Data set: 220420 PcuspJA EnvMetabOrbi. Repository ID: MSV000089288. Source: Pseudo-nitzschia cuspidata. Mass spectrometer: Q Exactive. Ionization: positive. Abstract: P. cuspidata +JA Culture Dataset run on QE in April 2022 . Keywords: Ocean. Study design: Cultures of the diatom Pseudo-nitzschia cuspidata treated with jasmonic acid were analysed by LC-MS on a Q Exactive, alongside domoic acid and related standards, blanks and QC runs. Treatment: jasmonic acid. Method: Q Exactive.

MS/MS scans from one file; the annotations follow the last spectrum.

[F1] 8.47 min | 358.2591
m/z 79.0545 intensité 18 "C6H7+"
m/z 81.0701 intensité 22 "C6H9+"
m/z 91.0543 intensité 24 "C7H7+"
m/z 93.0700 intensité 34 "C7H9+"
m/z 95.0856 intensité 24 "C7H11+"
m/z 97.0649 intensité 34 "C6H9O+"
m/z 99.0442 intensité 100 "C5H7O2+"
m/z 101.0599 intensité 53 "C5H9O2+"
m/z 105.0701 intensité 22 "C8H9+"
m/z 107.0858 intensité 22 "C8H11+"
m/z 109.1016 intensité 30 "C8H13+"
m/z 111.0806 intensité 23 "C7H11O+"
m/z 119.0857 intensité 26 "C9H11+"
m/z 121.1014 intensité 21
m/z 123.0806 intensité 20
m/z 129.0548 intensité 30 "C6H9O3+"
m/z 131.0704 intensité 68 "C6H11O3+"
m/z 131.0852 intensité 22 "C10H11+"
m/z 133.1014 intensité 26
m/z 139.0756 intensité 44 "C8H11O2+"
m/z 145.1015 intensité 22 "C11H13+"
m/z 147.1170 intensité 21 "C11H15+"
m/z 149.1327 intensité 27 "C11H17+"
m/z 159.1171 intensité 18 "C12H15+"
m/z 161.1326 intensité 44 "C12H17+"
m/z 171.1170 intensité 27 "C13H15+"
m/z 185.0963 intensité 17 "C13H13O+"
m/z 185.1326 intensité 18 "C14H17+"
m/z 213.1642 intensité 24 "C16H21+"
m/z 227.1795 intensité 26 "C17H23+"
m/z 237.1643 intensité 26
m/z 255.1748 intensité 31 "C18H23O+"
m/z 273.1853 intensité 29 "C18H25O2+"
m/z 277.2169 intensité 17 "C18H29O2+"
m/z 287.2009 intensité 21 "C19H27O2+"
m/z 305.2115 intensité 25 "C19H29O3+"
[F2] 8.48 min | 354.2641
m/z 79.0544 intensité 17 "C6H7+"
m/z 81.0701 intensité 25 "C6H9+"
m/z 91.0543 intensité 26 "C7H7+"
m/z 93.0700 intensité 28 "C7H9+"
m/z 95.0854 intensité 32 "C7H11+"
m/z 97.0647 intensité 23 "C6H9O+"
m/z 99.0444 intensité 29 "C5H7O2+"
m/z 105.0701 intensité 21 "C8H9+"
m/z 107.0856 intensité 40 "C8H11+"
m/z 109.0650 intensité 23 "C7H9O+"
m/z 109.1015 intensité 43 "C8H13+"
m/z 111.0441 intensité 14 "C6H7O2+"
m/z 111.0805 intensité 23 "C7H11O+"
m/z 117.0698 intensité 23 "C9H9+"
m/z 119.0855 intensité 30 "C9H11+"
m/z 121.1012 intensité 43
m/z 123.0805 intensité 100
m/z 124.0839 intensité 49
m/z 125.0963 intensité 14 "C8H13O+"
m/z 131.0857 intensité 27 "C10H11+"
m/z 133.1011 intensité 16
m/z 135.1170 intensité 14 "C10H15+"
m/z 137.0965 intensité 33
m/z 139.0753 intensité 25 "C8H11O2+"
m/z 143.0858 intensité 16 "C11H11+"
m/z 145.1013 intensité 21 "C11H13+"
m/z 147.1170 intensité 14 "C11H15+"
m/z 149.0962 intensité 19 "C10H13O+"
m/z 157.1015 intensité 16 "C12H13+"
m/z 159.1170 intensité 20 "C12H15+"
m/z 171.1169 intensité 16 "C13H15+"
m/z 173.1324 intensité 16 "C13H17+"
m/z 175.1119 intensité 15 "C12H15O+"
m/z 259.1333 intensité 19
m/z 277.1437 intensité 39
m/z 319.1903 intensité 20
[F3] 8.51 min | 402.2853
m/z 79.0545 intensité 30 "C6H7+"
m/z 81.0701 intensité 57 "C6H9+"
m/z 93.0700 intensité 55 "C7H9+"
m/z 95.0856 intensité 76 "C7H11+"
m/z 97.0649 intensité 54 "C6H9O+"
m/z 99.0441 intensité 45 "C5H7O2+"
m/z 105.0700 intensité 37 "C8H9+"
m/z 107.0857 intensité 61 "C8H11+"
m/z 109.0651 intensité 37 "C7H9O+"
m/z 109.1014 intensité 57 "C8H13+"
m/z 111.0805 intensité 31 "C7H11O+"
m/z 113.0597 intensité 27 "C6H9O2+"
m/z 119.0857 intensité 46 "C9H11+"
m/z 121.0648 intensité 29 "C8H9O+"
m/z 121.1013 intensité 61
m/z 123.0805 intensité 83
m/z 123.1169 intensité 32 "C9H15+"
m/z 125.0962 intensité 34 "C8H13O+"
m/z 133.1013 intensité 30
m/z 135.1168 intensité 46 "C10H15+"
m/z 137.0961 intensité 33
m/z 139.0755 intensité 56 "C8H11O2+"
m/z 139.1116 intensité 30 "C9H15O+"
m/z 147.1170 intensité 27 "C11H15+"
m/z 149.0963 intensité 100 "C10H13O+"
m/z 151.1120 intensité 33 "C10H15O+"
m/z 161.1325 intensité 42 "C12H17+"
m/z 167.1069 intensité 42 "C10H15O2+"
m/z 179.1434 intensité 74 "C12H19O+"
m/z 181.1224 intensité 45 "C11H17O2+"
m/z 293.2115 intensité 32 "C18H29O3+"
m/z 317.2108 intensité 44 "C20H29O3+"
m/z 331.2270 intensité 43 "C21H31O3+"
m/z 335.2218 intensité 53 "C20H31O4+"
m/z 349.2373 intensité 61 "C21H33O4+"
m/z 367.2495 intensité 33 "C21H35O5+"
[F4] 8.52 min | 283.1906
m/z 81.0701 intensité 7 "C6H9+"
m/z 93.0700 intensité 5 "C7H9+"
m/z 95.0856 intensité 15 "C7H11+"
m/z 97.0651 intensité 5 "C6H9O+"
m/z 99.0441 intensité 7 "C5H7O2+"
m/z 107.0856 intensité 9 "C8H11+"
m/z 109.0648 intensité 7 "C7H9O+"
m/z 109.1013 intensité 74 "C8H13+"
m/z 111.0805 intensité 26 "C7H11O+"
m/z 113.0597 intensité 9 "C6H9O2+"
m/z 119.0856 intensité 8 "C9H11+"
m/z 121.1013 intensité 10
m/z 123.0805 intensité 6
m/z 123.1171 intensité 6 "C9H15+"
m/z 125.0963 intensité 5 "C8H13O+"
m/z 133.1012 intensité 6
m/z 135.1169 intensité 8 "C10H15+"
m/z 137.0962 intensité 62
m/z 149.0962 intensité 7 "C10H13O+"
m/z 151.1118 intensité 7 "C10H15O+"
m/z 155.1068 intensité 29 "C9H15O2+"
m/z 159.1169 intensité 5
m/z 161.1326 intensité 7 "C12H17+"
m/z 163.1120 intensité 5 "C11H15O+"
m/z 163.1482 intensité 8 "C12H19+"
m/z 173.1327 intensité 9 "C13H17+"
m/z 177.1277 intensité 7 "C12H17O+"
m/z 201.1639 intensité 10 "C15H21+"
m/z 211.1485 intensité 11 "C16H19+"
m/z 219.1746 intensité 60 "C15H23O+"
m/z 229.1591 intensité 26 "C16H21O+"
m/z 237.1852 intensité 56 "C15H25O2+"
m/z 238.1803 intensité 12
m/z 247.1696 intensité 100 "C16H23O2+"
m/z 265.1801 intensité 67 "C16H25O3+"
m/z 283.1914 intensité 14 "C16H27O4+ (precursor)"
[F5] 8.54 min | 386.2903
m/z 81.0699 intensité 15 "C6H9+"
m/z 93.0699 intensité 19 "C7H9+"
m/z 95.0856 intensité 29 "C7H11+"
m/z 97.0649 intensité 40 "C6H9O+"
m/z 99.0441 intensité 23 "C5H7O2+"
m/z 101.0599 intensité 25 "C5H9O2+"
m/z 107.0857 intensité 28 "C8H11+"
m/z 109.1012 intensité 33 "C8H13+"
m/z 111.0805 intensité 28 "C7H11O+"
m/z 113.0598 intensité 29 "C6H9O2+"
m/z 119.0854 intensité 25 "C9H11+"
m/z 121.1013 intensité 65
m/z 122.1045 intensité 24
m/z 123.0804 intensité 100
m/z 123.1167 intensité 35 "C9H15+"
m/z 124.0838 intensité 27
m/z 125.0958 intensité 20 "C8H13O+"
m/z 133.0862 intensité 14
m/z 133.1012 intensité 16
m/z 135.1166 intensité 16 "C10H15+"
m/z 137.0964 intensité 27
m/z 139.0756 intensité 22 "C8H11O2+"
m/z 139.1121 intensité 20 "C9H15O+"
m/z 141.0908 intensité 16 "C8H13O2+"
m/z 147.1172 intensité 21 "C11H15+"
m/z 149.1329 intensité 18 "C11H17+"
m/z 151.1118 intensité 19 "C10H15O+"
m/z 153.0913 intensité 17 "C9H13O2+"
m/z 159.1172 intensité 16 "C12H15+"
m/z 161.0959 intensité 14 "C11H13O+"
m/z 163.1121 intensité 16 "C11H15O+"
m/z 211.1324 intensité 24 "C12H19O3+"
m/z 212.1362 intensité 17
m/z 252.1680 intensité 27
m/z 305.2113 intensité 15 "C19H29O3+"
m/z 351.2542 intensité 14 "C21H35O4+"

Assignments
F1 (358.2591): Ion C19H36NO5+, likely [M+NH4]+ of C19H32O5; structure open. Confidence 0.97.
F2 (354.2641): Ion C20H36NO4+, likely [M+NH4]+ of C20H32O4; structure open. Confidence 0.98.
F3 (402.2853): Ion C21H40NO6+, likely [M+NH4]+ of C21H36O6; structure open. Confidence 0.97.
F4 (283.1906): Composition C16H27O4+; not identified further. Confidence 0.99.
F5 (386.2903): Ion C21H40NO5+, likely [M+NH4]+ of C21H36O5; structure open. Confidence 0.96.
